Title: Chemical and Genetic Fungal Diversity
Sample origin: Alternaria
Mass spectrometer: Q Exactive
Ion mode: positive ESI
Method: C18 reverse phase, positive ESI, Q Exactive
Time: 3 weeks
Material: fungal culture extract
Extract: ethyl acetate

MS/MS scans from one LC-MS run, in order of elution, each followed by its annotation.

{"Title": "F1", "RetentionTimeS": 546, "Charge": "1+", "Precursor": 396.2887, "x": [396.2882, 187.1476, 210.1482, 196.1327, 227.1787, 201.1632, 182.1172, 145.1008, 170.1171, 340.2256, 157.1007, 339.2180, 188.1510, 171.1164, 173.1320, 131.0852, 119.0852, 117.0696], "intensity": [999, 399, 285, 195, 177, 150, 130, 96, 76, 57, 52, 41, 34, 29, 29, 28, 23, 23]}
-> The ion is best explained as C26H38NO2+.
Assigned peaks: 117.0696 = C9H9+ | 119.0852 = C9H11+ | 131.0852 = C10H11+ | 145.1008 = C11H13+ | 157.1007 = C12H13+ | 170.1171 = C9H16NO2+ | 171.1164 = C13H15+ | 173.1320 = C13H17+ | 182.1172 = C10H16NO2+ | 187.1476 = C14H19+ | 196.1327 = C11H18NO2+ | 201.1632 = C15H21+ | 210.1482 = C12H20NO2+ | 227.1787 = C17H23+ | 339.2180 = C22H29NO2+• | 340.2256 = C22H30NO2+ (loss of C4H8) | 396.2882 = precursor

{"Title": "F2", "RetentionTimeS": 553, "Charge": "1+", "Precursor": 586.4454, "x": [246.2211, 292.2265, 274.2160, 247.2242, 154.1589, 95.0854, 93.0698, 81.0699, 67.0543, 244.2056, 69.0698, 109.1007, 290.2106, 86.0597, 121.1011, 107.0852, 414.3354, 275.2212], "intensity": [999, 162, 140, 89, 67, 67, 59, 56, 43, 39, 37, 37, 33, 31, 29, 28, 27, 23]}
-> Tentative composition C36H60NO5+.
Assigned peaks: 67.0543 = C5H7+ | 81.0699 = C6H9+ | 93.0698 = C7H9+ | 95.0854 = C7H11+ | 154.1589 = C10H20N+ | 246.2211 = C17H28N+ | 274.2160 = C18H28NO+ | 292.2265 = C18H30NO2+

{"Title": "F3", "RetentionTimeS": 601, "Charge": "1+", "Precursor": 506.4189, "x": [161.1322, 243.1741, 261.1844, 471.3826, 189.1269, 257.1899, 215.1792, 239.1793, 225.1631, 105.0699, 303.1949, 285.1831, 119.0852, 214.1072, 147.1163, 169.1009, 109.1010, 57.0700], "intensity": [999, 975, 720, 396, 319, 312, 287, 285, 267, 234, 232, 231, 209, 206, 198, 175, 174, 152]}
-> Tentative composition C31H56NO4+.
Assigned peaks: 57.0700 = C4H9+ | 105.0699 = C8H9+ | 109.1010 = C8H13+ | 119.0852 = C9H11+ | 147.1163 = C11H15+ | 161.1322 = C12H17+ | 169.1009 = C13H13+ | 189.1269 = C13H17O+ | 214.1072 = C10H16NO4+ | 215.1792 = C16H23+ | 225.1631 = C17H21+ | 239.1793 = C18H23+ | 243.1741 = C17H23O+ | 257.1899 = C18H25O+ | 261.1844 = C17H25O2+ | 471.3826 = C31H51O3+ (loss of H2O + NH3)

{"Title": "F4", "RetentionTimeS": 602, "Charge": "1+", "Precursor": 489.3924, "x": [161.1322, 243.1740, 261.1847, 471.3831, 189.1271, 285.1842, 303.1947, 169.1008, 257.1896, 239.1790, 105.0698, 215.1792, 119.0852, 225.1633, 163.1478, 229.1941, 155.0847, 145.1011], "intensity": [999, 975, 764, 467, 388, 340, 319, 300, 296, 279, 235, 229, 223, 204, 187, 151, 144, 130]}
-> Tentative composition C31H53O4+.
Assigned peaks: 105.0698 = C8H9+ | 119.0852 = C9H11+ | 145.1011 = C11H13+ | 155.0847 = C12H11+ | 161.1322 = C12H17+ | 163.1478 = C12H19+ | 169.1008 = C13H13+ | 189.1271 = C13H17O+ | 215.1792 = C16H23+ | 225.1633 = C17H21+ | 229.1941 = C17H25+ | 239.1790 = C18H23+ | 243.1740 = C17H23O+ | 257.1896 = C18H25O+ | 261.1847 = C17H25O2+ | 303.1947 = C19H27O3+ | 471.3831 = C31H51O3+ (loss of H2O)
